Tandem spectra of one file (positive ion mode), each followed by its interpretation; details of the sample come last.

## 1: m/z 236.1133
(236.1129) 10 <C9H18NO6+ precursor>, (219.1062) 11, (218.1027) 100 <C9H16NO5+ (loss of H2O)>, (204.0869) 12 <C8H14NO5+ (loss of CH4O)>, (201.0952) 8, (200.0919) 63 <C9H14NO4+ (loss of 2 H2O)>, (190.1076) 14 <C8H16NO4+ (loss of CH2O2)>, (186.0762) 14 <C8H12NO4+ (loss of CH6O2)>,
(182.0814) 15 <C9H12NO3+ (loss of 3 H2O)>, (172.0970) 47 <C8H14NO3+ (loss of CH2O2 + H2O)>, (168.0657) 14 <C8H10NO3+ (loss of CH8O3)>, (162.9914) 5, (158.9968) 6, (154.0864) 16 <C8H12NO2+ (loss of CH6O4)>, (144.9809) 6, (144.0657) 25 <C6H10NO3+ (loss of C3H8O3)>,
(140.0708) 4 <C7H10NO2+ (loss of C2H8O4)>, (139.0585) 6, (138.0551) 62 <C7H8NO2+ (loss of C2H10O4)>, (136.0759) 6 <C8H10NO+>, (131.0579) 8, (126.0551) 39 <C6H8NO2+>, (116.0708) 9 <C5H10NO2+>, (104.0707) 7 <C4H10NO2+>,
(98.9755) 7, (98.0602) 13 <C5H8NO+>, (97.0285) 8 <C5H5O2+>, (96.0445) 6 <C5H6NO+>, (87.0443) 7 <C4H7O2+>, (86.0602) 7 <C4H8NO+>, (84.0810) 4 <C5H10N+>, (84.0446) 16 <C4H6NO+>,
(74.0604) 5 <C3H8NO+>, (70.0655) 7 <C4H8N+>, (60.0449) 8 <C2H6NO+>, (58.0657) 8 <C3H8N+>
ID: C9H18NO6+; most likely C9H17NO6 as [M+H]+. No structure assigned. Confidence 0.98. It comes off at 20 s.

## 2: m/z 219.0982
(219.0993) 9 <C8H15N2O5+ precursor>, (202.0710) 13 <C8H12NO5+ (loss of NH3)>, (201.0866) 7 <C8H13N2O4+ (loss of H2O)>, (200.1281) 6, (200.0914) 9, (184.0607) 12 <C8H10NO4+ (loss of H2O + NH3)>, (174.1131) 6, (174.0763) 5 <C7H12NO4+ (loss of CH3NO)>,
(173.0910) 5, (172.0970) 17, (159.0762) 8 <C6H11N2O3+ (loss of C2H4O2)>, (156.0657) 13 <C7H10NO3+ (loss of CH5NO2)>, (154.0865) 14, (149.0642) 5, (148.0606) 100 <C5H10NO4+ (loss of C3H5NO)>, (142.0502) 5 <C6H8NO3+ (loss of C2H7NO2)>,
(138.0553) 7 <C7H8NO2+ (loss of CH7NO3)>, (130.0500) 38 <C5H8NO3+ (loss of C3H7NO2)>, (128.0708) 7 <C6H10NO2+ (loss of C2H5NO3)>, (126.0551) 9 <C6H8NO2+ (loss of C2H7NO3)>, (120.0657) 8 <C4H10NO3+ (loss of C4H5NO2)>, (117.0742) 6, (116.0707) 11 <C5H10NO2+>, (114.0552) 12 <C5H8NO2+>,
(102.0551) 23 <C4H8NO2+>, (101.0599) 5 <C5H9O2+>, (90.0551) 14 <C3H8NO2+>, (88.0395) 5 <C3H6NO2+>, (86.0967) 21 <C5H12N+>, (85.0287) 6 <C4H5O2+>, (84.0810) 11 <C5H10N+>, (84.0446) 31 <C4H6NO+>,
(74.0604) 16 <C3H8NO+>, (72.0812) 79 <C4H10N+>, (70.0656) 10 <C4H8N+>, (56.0501) 6 <C3H6N+>
ID: C8H15N2O5+; most likely C8H14N2O5 as [M+H]+. No structure assigned. Confidence 0.99. It comes off at 21 s.
Candidates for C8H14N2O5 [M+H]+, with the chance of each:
- 43% Alanine glutamate, CC(N)C(=O)NC(CCC(=O)O)C(=O)O
- 3% N-lactoylglutamine, CC(O)C(=O)NC(CCC(N)=O)C(=O)O
- 54% none of these

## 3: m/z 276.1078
(259.1371) 9, (258.1337) 54, (248.1496) 9, (231.1425) 8, (230.1390) 59, (212.1284) 17, (210.1127) 10, (186.0764) 12 <C8H12NO4+ (loss of C3H6O3)>,
(168.0658) 20 <C8H10NO3+>, (164.1073) 5 <C10H14NO+>, (161.0686) 8, (159.1132) 6, (159.0280) 20 <C6H7O5+>, (144.1021) 12 <C7H14NO2+>, (144.0657) 24 <C6H10NO3+>, (143.1182) 6,
(143.0579) 8, (139.0586) 8, (138.0552) 100 <C7H8NO2+>, (132.1021) 26 <C6H14NO2+>, (129.1023) 9, (128.1071) 9 <C7H14NO+>, (127.0391) 11 <C6H7O3+>, (126.0551) 29 <C6H8NO2+>,
(98.0966) 5 <C6H12N+>, (98.0602) 8 <C5H8NO+>, (97.0286) 12 <C5H5O2+>, (96.0446) 7 <C5H6NO+>, (88.0395) 20 <C3H6NO2+>, (86.0967) 46 <C5H12N+>, (86.0603) 5 <C4H8NO+>, (85.0287) 6 <C4H5O2+>,
(84.0447) 10 <C4H6NO+>, (81.0338) 5 <C5H5O+>, (72.0812) 6 <C4H10N+>, (69.0340) 6 <C4H5O+>
ID: Ion formula C11H18NO7+; adduct and structure open. Confidence 0.99. It comes off at 25 s.
Candidates, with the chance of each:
- 18% CC(O)=NC1C2OCC(O2)C(O)C1OC(C)C(=O)O as [M+H]+
- 16% N-Acetylmuramic Acid, CC(=O)NC1C(O)OC(CO)C(O)C1OC(C)C(=O)O as [M+H-H2O]+
- 66% none of these

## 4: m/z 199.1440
(199.1442) 100 <C10H19N2O2+ precursor>, (182.1371) 8, (182.0815) 11, (182.0448) 3, (181.1337) 71 <C10H17N2O+ (loss of H2O)>, (181.0984) 8, (164.0710) 3, (163.0869) 10,
(158.9618) 3, (154.1229) 2, (154.0863) 6 <C8H12NO2+ (loss of C2H7N)>, (153.1384) 3 <C9H17N2+ (loss of CH2O2)>, (152.1310) 3, (152.0707) 4, (151.1232) 14 <C9H15N2+ (loss of CH4O2)>, (151.0866) 5 <C8H11N2O+ (loss of C2H8O)>,
(146.9615) 5, (140.0710) 4 <C7H10NO2+ (loss of C3H9N)>, (138.0556) 2, (137.1074) 13 <C8H13N2+ (loss of C2H6O2)>, (136.0760) 3 <C8H10NO+ (loss of C2H9NO)>, (135.9456) 3, (135.0917) 3 <C8H11N2+ (loss of C2H8O2)>, (128.9508) 8,
(128.0708) 3 <C6H10NO2+ (loss of C4H9N)>, (126.0552) 3, (125.0025) 3, (122.0601) 2, (100.0757) 2, (86.0966) 6 <C5H12N+>, (84.0810) 5 <C5H10N+>, (81.0337) 4 <C5H5O+>,
(74.0967) 7 <C4H12N+>, (72.0811) 19 <C4H10N+>, (70.0655) 4 <C4H8N+>, (69.0703) 3 <C5H9+>
ID: Ion formula C10H19N2O2+; adduct and structure open. Confidence 0.98. It comes off at 32 s.

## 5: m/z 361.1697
(301.1301) 14, (262.1078) 6, (249.1080) 9 <C9H17N2O6+>, (229.1180) 6 <C10H17N2O4+>, (228.1346) 13 <C10H18N3O3+>, (215.1394) 30 <C10H19N2O3+>, (201.1427) 6, (201.1238) 20 <C9H17N2O3+>,
(200.1396) 52 <C9H18N3O2+>, (197.1290) 10 <C10H17N2O2+>, (196.1442) 7 <C10H18N3O+>, (187.1442) 68 <C9H19N2O2+>, (183.1131) 16 <C9H15N2O2+>, (166.0863) 8 <C9H12NO2+>, (155.1181) 15 <C8H15N2O+>, (148.0607) 13 <C5H10NO4+>,
(143.1181) 9 <C7H15N2O+>, (142.1229) 8 <C8H16NO+>, (141.1021) 7 <C7H13N2O+>, (130.0866) 6 <C6H12NO2+>, (130.0502) 6 <C5H8NO3+>, (129.1024) 16 <C6H13N2O+>, (120.0801) 6 <C8H10N+>, (120.0658) 16 <C4H10NO3+>,
(118.0864) 6 <C5H12NO2+>, (116.0709) 6 <C5H10NO2+>, (110.0715) 7 <C5H8N3+>, (102.0550) 7 <C4H8NO2+>, (101.0712) 9 <C4H9N2O+>, (88.0395) 9 <C3H6NO2+>, (86.0966) 100 <C5H12N+>, (84.0810) 18 <C5H10N+>,
(84.0446) 11 <C4H6NO+>, (74.0604) 14 <C3H8NO+>, (72.0812) 16 <C4H10N+>, (70.0655) 12 <C4H8N+>
ID: C14H25N4O7+; most likely C14H24N4O7 as [M+H]+. No structure assigned. Confidence 0.94. It comes off at 32 s.

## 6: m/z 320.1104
(320.1103) 100 <C14H19NNaO6+ precursor>, (302.0990) 9 <C14H17NNaO5+ (loss of H2O)>, (267.1339) 20, (262.1185) 8 <C13H19NaO4+•>, (260.0872) 4, (240.1002) 6 <C13H15NNaO2+ (loss of CH4O4)>, (236.1396) 31, (231.0819) 4,
(230.0790) 35 <C11H13NNaO3+ (loss of C3H6O3)>, (219.1129) 8, (219.0771) 7, (201.1232) 7, (200.1282) 5 <C10H18NO3+>, (193.0976) 5, (188.0683) 18 <C9H11NNaO2+>, (186.1685) 4,
(173.1286) 29, (172.0591) 4 <C5H11NNaO4+>, (171.0503) 13, (168.0655) 4 <C8H10NO3+>, (164.1069) 6 <C10H14NO+>, (164.0708) 10 <C9H10NO2+>, (144.1220) 5, (143.1181) 6,
(138.0548) 9 <C7H8NO2+>, (113.0711) 8, (113.0210) 10 <C3H6NaO3+>, (99.0917) 6, (87.0999) 6, (86.0966) 32 <C5H12N+>, (86.0350) 4, (84.0810) 6 <C5H10N+>,
(84.0447) 4 <C4H6NO+>, (72.0812) 8 <C4H10N+>, (70.0655) 6 <C4H8N+>, (60.0561) 45
ID: C14H19NNaO6+; most likely C14H19NO6 as [M+Na]+. No structure assigned. Confidence 0.91. It comes off at 35 s.
Candidates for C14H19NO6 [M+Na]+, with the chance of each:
- 15% O=C(O)C(Cc1ccccc1)NCC(=O)C(O)C(O)CO
- 5% O=CC(NC(Cc1ccccc1)C(=O)O)C(O)C(O)CO (in silico)
- 80% none of these

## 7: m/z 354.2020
(354.2035) 100 <C17H28N3O5+ precursor>, (337.1780) 7 <C17H25N2O5+ (loss of NH3)>, (309.1805) 14 <C16H25N2O4+ (loss of CH3NO)>, (292.1747) 9, (291.1701) 47 <C16H23N2O3+ (loss of CH5NO2)>, (276.1330) 13 <C14H18N3O3+ (loss of C3H10O2)>, (258.1240) 5 <C14H16N3O2+ (loss of C3H12O3)>, (225.1237) 7 <C11H17N2O3+>,
(189.1239) 3 <C8H17N2O3+>, (182.0817) 14 <C9H12NO3+>, (169.0977) 3 <C8H13N2O2+>, (164.0706) 13 <C9H10NO2+>, (159.1131) 6 <C7H15N2O2+>, (147.1131) 6 <C6H15N2O2+>, (145.0974) 6 <C6H13N2O2+>, (140.0696) 5,
(136.0761) 6 <C8H10NO+>, (130.0865) 10 <C6H12NO2+>, (129.1025) 9 <C6H13N2O+>, (128.0711) 3 <C6H10NO2+>, (126.0551) 3 <C6H8NO2+>, (120.0811) 8 <C8H10N+>, (116.0705) 9 <C5H10NO2+>, (112.0762) 3 <C6H10NO+>,
(110.0713) 5 <C5H8N3+>, (102.0553) 3 <C4H8NO2+>, (101.0601) 5 <C5H9O2+>, (100.0761) 2 <C5H10NO+>, (98.0967) 3 <C6H12N+>, (86.0965) 10 <C5H12N+>, (84.0810) 31 <C5H10N+>, (84.0446) 9 <C4H6NO+>,
(74.0604) 6 <C3H8NO+>, (72.0812) 8 <C4H10N+>, (70.0656) 14 <C4H8N+>, (55.0548) 2 <C4H7+>
ID: Ion C17H28N3O5+; neutral C17H27N3O5, RDBE 6; structure open. It comes off at 37 s.

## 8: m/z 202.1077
(202.1075) 29 <C9H16NO4+ precursor>, (184.1330) 6, (184.0973) 10 <C9H14NO3+ (loss of H2O)>, (166.0866) 3, (157.1334) 30, (156.1386) 32, (156.1026) 5 <C8H14NO2+ (loss of CH2O2)>, (146.0815) 5 <C6H12NO3+ (loss of C3H4O)>,
(144.1020) 3, (142.0865) 10 <C7H12NO2+ (loss of C2H4O2)>, (132.1021) 100 <C6H14NO2+ (loss of C3H2O2)>, (124.0757) 6 <C7H10NO+ (loss of C2H6O3)>, (116.0344) 7 <C4H6NO3+ (loss of C5H10O)>, (100.0756) 4 <C5H10NO+>, (98.0236) 5 <C4H4NO2+>, (95.0492) 4,
(88.0395) 7 <C3H6NO2+>, (86.0966) 97 <C5H12N+>, (84.0810) 6 <C5H10N+>, (73.0288) 4, (72.0811) 29 <C4H10N+>, (72.0448) 5 <C3H6NO+>, (70.0656) 4, (69.0703) 4
ID: Ion formula C9H16NO4+; adduct and structure open. Class: Carboxylic acids and derivatives. Confidence 0.95. It comes off at 37 s.

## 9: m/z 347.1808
(347.1758) 6, (330.1738) 5, (329.1701) 20 <C15H25N2O6+ (loss of H2O)>, (312.1631) 7, (311.1597) 41 <C15H23N2O5+ (loss of 2 H2O)>, (294.1525) 9, (293.1494) 51 <C15H21N2O4+ (loss of 3 H2O)>, (215.1394) 9 <C10H19N2O3+>,
(213.1601) 15 <C11H21N2O2+>, (212.0923) 3, (204.1233) 12 <C9H18NO4+>, (201.1237) 10 <C9H17N2O3+>, (200.1397) 8, (196.0972) 3, (194.0810) 5, (187.1161) 9,
(186.1682) 7, (186.1125) 87 <C9H16NO3+>, (185.1650) 46 <C10H21N2O+>, (173.1287) 12 <C8H17N2O2+>, (168.1020) 10 <C9H14NO2+>, (152.1073) 7 <C9H14NO+>, (150.0916) 25 <C9H12NO+>, (148.0603) 3,
(116.0708) 14 <C5H10NO2+>, (87.0999) 5, (86.0966) 100 <C5H12N+>, (84.0810) 11 <C5H10N+>, (84.0447) 4, (72.0812) 38 <C4H10N+>, (70.0655) 6 <C4H8N+>
ID: C15H27N2O7+; most likely C15H26N2O7 as [M+H]+. No structure assigned. Confidence 0.75. It comes off at 39 s.

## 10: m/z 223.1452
(223.1444) 100 <C12H19N2O2+ precursor>, (204.1127) 14, (200.9722) 9, (186.1022) 12, (178.1227) 17 <C11H16NO+ (loss of CH3NO)>, (178.0867) 6 <C10H12NO2+ (loss of C2H7N)>, (178.0498) 11, (177.9567) 6,
(165.0549) 40, (155.9746) 11, (149.0236) 6, (135.0443) 6 <C8H7O2+ (loss of C4H12N2)>, (129.1024) 8 <C6H13N2O+ (loss of C6H6O)>, (124.0954) 8, (123.0918) 90 <C7H11N2+>, (123.0440) 7 <C7H7O2+>,
(121.0648) 16 <C8H9O+>, (120.0809) 47 <C8H10N+>, (119.0493) 19 <C8H7O+>, (101.0599) 69 <C5H9O2+>, (93.0700) 21 <C7H9+>, (92.0594) 14, (91.0592) 7, (91.0539) 6 <C7H7+>,
(90.0551) 34 <C3H8NO2+>, (86.0966) 10 <C5H12N+>, (84.0810) 19 <C5H10N+>, (83.0494) 17 <C5H7O+>, (79.0545) 8 <C6H7+>, (73.0287) 12 <C3H5O2+>, (72.0811) 20 <C4H10N+>, (70.0654) 6 <C4H8N+>,
(60.0812) 6 <C3H10N+>, (59.0497) 6 <C3H7O+>, (58.0657) 26 <C3H8N+>, (55.0548) 35 <C4H7+>
ID: Ion formula C12H19N2O2+; adduct and structure open. Confidence 0.92. It comes off at 40 s.

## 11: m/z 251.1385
(251.1382) 100 <C13H19N2O3+ precursor>, (234.1119) 28 <C13H16NO3+ (loss of NH3)>, (232.9282) 17, (232.1174) 4, (216.1018) 7 <C13H14NO2+ (loss of H2O + NH3)>, (197.0809) 5, (176.0716) 4 <C10H10NO2+ (loss of C3H9NO)>, (164.0736) 6,
(163.0752) 4 <C10H11O2+ (loss of C3H8N2O)>, (158.9278) 4, (154.0837) 6, (140.0713) 5 <C7H10NO2+>, (138.0527) 19, (137.0461) 9, (136.0616) 7, (134.0603) 8 <C8H8NO+>,
(134.0331) 5, (132.1019) 22 <C6H14NO2+>, (130.0862) 6 <C6H12NO2+>, (129.1021) 14 <C6H13N2O+>, (116.0706) 8 <C5H10NO2+>, (112.0759) 22 <C6H10NO+>, (104.1072) 77 <C5H14NO+>, (101.0598) 6 <C5H9O2+>,
(95.0495) 6 <C6H7O+>, (88.0396) 5 <C3H6NO2+>, (86.0966) 50 <C5H12N+>, (84.9598) 6, (84.0810) 28 <C5H10N+>, (73.0287) 5 <C3H5O2+>, (72.0812) 34 <C4H10N+>, (70.0657) 21 <C4H8N+>,
(69.0703) 5 <C5H9+>, (59.0496) 9 <C3H7O+>, (58.0658) 5 <C3H8N+>, (55.0548) 9 <C4H7+>
ID: Best ion formula, uncertain: C13H19N2O3+. Another ion of the same compound would help confirm this. Confidence 0.73. It comes off at 49 s.

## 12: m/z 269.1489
(269.1493) 100 <C13H21N2O4+ precursor>, (251.1396) 12 <C13H19N2O3+ (loss of H2O)>, (224.1283) 11 <C12H18NO3+ (loss of CH3NO)>, (222.0399) 2, (211.1443) 6 <C11H19N2O2+ (loss of C2H2O2)>, (207.1124) 2 <C11H15N2O2+ (loss of C2H6O2)>, (189.1105) 1, (183.1497) 1 <C10H19N2O+ (loss of C3H2O3)>,
(176.0344) 3, (166.0850) 1, (162.0548) 1, (140.0709) 11 <C7H10NO2+>, (136.0755) 2 <C8H10NO+>, (136.0619) 2, (121.0842) 1, (120.0808) 6 <C8H10N+>,
(116.0708) 1 <C5H10NO2+>, (113.9638) 1, (110.0714) 2, (109.0649) 1 <C7H9O+>, (103.0390) 1 <C4H7O3+>, (97.1022) 1 <C7H13+>, (89.0601) 1 <C4H9O2+>, (86.0964) 3 <C5H12N+>,
(85.0651) 6 <C5H9O+>, (84.0809) 8 <C5H10N+>, (84.0447) 1 <C4H6NO+>, (79.0541) 1 <C6H7+>, (74.0604) 4 <C3H8NO+>, (72.0811) 2 <C4H10N+>, (71.0858) 1 <C5H11+>, (70.0655) 5 <C4H8N+>,
(67.0547) 1 <C5H7+>, (57.0704) 1 <C4H9+>, (56.9653) 1
ID: Formula only (level 4): ion C13H21N2O4+; adduct uncertain. It comes off at 65 s.

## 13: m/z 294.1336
(294.1374) 18 <C15H20NO5+ precursor>, (277.1186) 5, (270.0353) 6, (258.1157) 4, (248.1298) 25 <C14H18NO3+ (loss of CH2O2)>, (231.1117) 4, (227.1142) 11 <C11H17NO4+•>, (212.1098) 6,
(210.1122) 15 <C11H16NO3+ (loss of C4H4O2)>, (195.1132) 24, (177.1022) 37, (166.0865) 18 <C9H12NO2+>, (163.0424) 34, (149.1075) 15, (148.0395) 36 <C8H6NO2+>, (145.0320) 6,
(132.1019) 17 <C6H14NO2+>, (132.0808) 4 <C9H10N+>, (129.1020) 19, (128.1067) 15 <C7H14NO+>, (127.0212) 12, (120.0810) 19 <C8H10N+>, (101.0598) 44 <C5H9O2+>, (97.0287) 6 <C5H5O2+>,
(91.0215) 4, (88.0391) 5 <C3H6NO2+>, (86.0966) 100 <C5H12N+>, (84.0810) 21 <C5H10N+>, (84.0444) 13 <C4H6NO+>, (83.0492) 12 <C5H7O+>, (72.0812) 22 <C4H10N+>, (70.0655) 54 <C4H8N+>,
(69.0703) 13 <C5H9+>, (61.0111) 13, (60.0449) 6 <C2H6NO+>, (55.0548) 25 <C4H7+>
ID: Best ion formula, uncertain: C15H20NO5+. Class: Carboxylic acids and derivatives. Confidence 0.89. It comes off at 79 s.

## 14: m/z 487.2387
(261.1455) 21 <C11H21N2O5+>, (258.9324) 4, (215.1390) 6 <C10H19N2O3+>, (209.0919) 7 <C10H13N2O3+>, (181.0978) 8 <C9H13N2O2+>, (175.0339) 5, (156.0769) 21 <C6H10N3O2+>, (148.0609) 17 <C5H10NO4+>,
(138.0548) 5 <C7H8NO2+>, (129.1025) 16 <C6H13N2O+>, (126.0552) 5 <C6H8NO2+>, (116.0709) 7 <C5H10NO2+>, (110.0709) 4 <C5H8N3+>, (92.0408) 3, (86.0966) 100 <C5H12N+>, (84.0811) 5 <C5H10N+>,
(84.0448) 8 <C4H6NO+>, (72.0812) 7 <C4H10N+>, (71.0686) 4, (70.0655) 67 <C4H8N+>
ID: Ion formula C21H35N4O9+; adduct and structure open. Confidence 0.92. It comes off at 81 s.

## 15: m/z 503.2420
(361.7318) 7, (305.3156) 6, (301.1136) 23 <C11H17N4O6+>, (244.0927) 35 <C9H14N3O5+>, (241.9733) 6, (226.0830) 7 <C9H12N3O4+>, (216.0968) 11 <C6H12N6O3+•>, (200.1015) 8,
(187.0718) 23, (186.0880) 9 <C7H12N3O3+>, (185.0558) 6 <C7H9N2O4+>, (175.0349) 7 <C5H7N2O5+>, (173.0928) 8 <C7H13N2O3+>, (156.0773) 7 <C6H10N3O2+>, (132.1026) 11 <C6H14NO2+>, (129.1026) 9 <C6H13N2O+>,
(102.0548) 14 <C4H8NO2+>, (101.0711) 6 <C4H9N2O+>, (87.0557) 9 <C3H7N2O+>, (86.0966) 100 <C5H12N+>, (84.0811) 7 <C5H10N+>, (84.0449) 8 <C4H6NO+>, (74.0602) 5 <C3H8NO+>, (72.0811) 32 <C4H10N+>,
(70.0656) 34 <C4H8N+>, (52.9553) 5
ID: C20H35N6O9+; most likely C20H34N6O9 as [M+H]+. No structure assigned. Confidence 0.93. It comes off at 83 s.

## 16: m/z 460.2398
(453.8420) 7, (285.9499) 6, (243.1330) 10, (242.1508) 11 <C11H20N3O3+>, (231.0980) 13 <C9H15N2O5+>, (215.1388) 9 <C10H19N2O3+>, (201.0880) 14 <C8H13N2O4+>, (197.1282) 8 <C10H17N2O2+>,
(187.1065) 9, (186.1240) 7 <C8H16N3O2+>, (171.1130) 6 <C8H15N2O2+>, (143.1181) 9 <C7H15N2O+>, (129.1024) 35 <C6H13N2O+>, (129.0661) 8 <C5H9N2O2+>, (125.9394) 6, (116.0705) 8 <C5H10NO2+>,
(102.0552) 27 <C4H8NO2+>, (101.0714) 6 <C4H9N2O+>, (86.0966) 100 <C5H12N+>, (84.0812) 23 <C5H10N+>, (84.0447) 26 <C4H6NO+>, (81.0339) 7 <C5H5O+>, (74.0605) 10 <C3H8NO+>, (73.0706) 6,
(72.0811) 85 <C4H10N+>, (70.0656) 41 <C4H8N+>
ID: C19H34N5O8+; most likely C19H33N5O8 as [M+H]+. No structure assigned. Confidence 0.90. It comes off at 84 s.

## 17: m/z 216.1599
(216.1595) 54 <C11H22NO3+ precursor>, (199.1526) 8, (199.0967) 4, (198.1489) 67 <C11H20NO2+ (loss of H2O)>, (197.0811) 7, (181.0862) 3, (178.0091) 3, (175.0347) 7,
(173.0809) 21, (170.1172) 7 <C9H16NO2+ (loss of C2H6O)>, (169.0433) 9, (157.0266) 13, (155.0705) 23, (153.0915) 9 <C9H13O2+ (loss of C2H9NO)>, (151.0755) 20, (137.0596) 4,
(123.0805) 11 <C8H11O+ (loss of C3H11NO2)>, (122.0192) 9, (116.1071) 20 <C6H14NO+>, (116.0708) 4, (111.0442) 10 <C6H7O2+>, (109.0650) 4, (107.0493) 3, (105.0697) 3,
(104.0706) 7 <C4H10NO2+>, (101.0599) 27 <C5H9O2+>, (100.0759) 30 <C5H10NO+>, (95.0854) 7 <C7H11+>, (91.0544) 3, (86.0966) 100 <C5H12N+>, (84.0810) 13 <C5H10N+>, (83.0494) 4,
(81.0701) 8 <C6H9+>, (72.0811) 22 <C4H10N+>, (70.0655) 4 <C4H8N+>, (55.0547) 14 <C4H7+>
ID: Ion formula C11H22NO3+; adduct and structure open. Confidence 0.99. It comes off at 86 s.
Candidates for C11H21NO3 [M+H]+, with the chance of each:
- 26% Ethyl 3-(N-butylacetamido)propionate, CCCCN(CCC(=O)OCC)C(C)=O
- 74% none of these

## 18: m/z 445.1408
(348.1674) 21, (347.1640) 100 <C15H27N2O5S+ (loss of H3PO4)>, (261.1267) 23, (187.0716) 5, (184.0971) 10 <C9H14NO3+>, (183.0413) 4, (177.0696) 7, (175.0539) 8,
(159.0769) 4, (159.0588) 7 <C6H11N2OS+>, (149.0742) 4 <C5H13N2OS+>, (142.0865) 8 <C7H12NO2+>, (132.0481) 5 <C5H10NOS+>, (129.1022) 4, (114.0373) 3, (99.0555) 6 <C4H7N2O+>,
(88.0218) 6 <C3H6NS+>, (86.0966) 15 <C5H12N+>, (84.0810) 4 <C5H10N+>, (72.0811) 8 <C4H10N+>, (70.0656) 6 <C4H8N+>
ID: C15H30N2O9PS+; most likely C15H29N2O9PS as [M+H]+. No structure assigned. Confidence 0.92. It comes off at 94 s.

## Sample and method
Source: Mus musculus
Acquired on: Q Exactive
Sample: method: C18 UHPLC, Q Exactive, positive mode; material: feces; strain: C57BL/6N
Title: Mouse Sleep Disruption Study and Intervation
